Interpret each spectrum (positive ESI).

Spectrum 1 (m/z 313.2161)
tall (over 25%): 55.0549 [C4H7+]; 67.0552 [C5H7+]; 81.0691 [C6H9+]; 91.0547 [C7H7+]; 95.0847 [C7H11+]; 105.0691 [C8H9+]; 129.0701 [C10H9+]; 131.0851 [C10H11+]; 143.0855 [C11H11+]; 147.1174 [C11H15+]; 156.0940 [C12H12+•]; 169.1016 [C13H13+]; 187.1115 [C13H15O+]; 211.1484 [C16H19+].
Assignment: Ion formula C21H29O2+; adduct and structure open. It comes off at 512 s.

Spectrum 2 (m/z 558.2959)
tall (over 25%): 71.0743; 86.0969 [C5H12N+]. medium (5 to 25%): 57.0341 [C3H5O+]; 58.0652 [C3H8N+]; 68.0576; 81.0695 [C6H9+]; 83.0608; 87.0998; 88.0383; 95.0857 [C7H11+]; 104.1067 [C5H14NO+]; 188.9005; 203.0046; 357.1704.
Assignment: Ion formula C26H50KNO7P+; adduct and structure open. This ion alone may not settle the call. It comes off at 512 s.

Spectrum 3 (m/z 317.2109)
tall (over 25%): 55.0545 [C4H7+]; 67.0542 [C5H7+]; 77.0392 [C6H5+]; 79.0541 [C6H7+]; 91.0541 [C7H7+]; 93.0685; 95.0852 [C7H11+]; 105.0700 [C8H9+]; 128.0621 [C10H8+•]; 141.0693 [C11H9+]. medium (5 to 25%): 105.0327 [C7H5O+]; 107.0856 [C8H11+]; 129.0687; 154.0775 [C12H10+•].
Assignment: Ion C20H29O3+, likely [M+H]+ of C20H28O3; structure open. It comes off at 514 s.

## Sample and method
Source: Tolypocladium inflatum
Acquired on: 6545 Q-TOF LC/MS
Preparation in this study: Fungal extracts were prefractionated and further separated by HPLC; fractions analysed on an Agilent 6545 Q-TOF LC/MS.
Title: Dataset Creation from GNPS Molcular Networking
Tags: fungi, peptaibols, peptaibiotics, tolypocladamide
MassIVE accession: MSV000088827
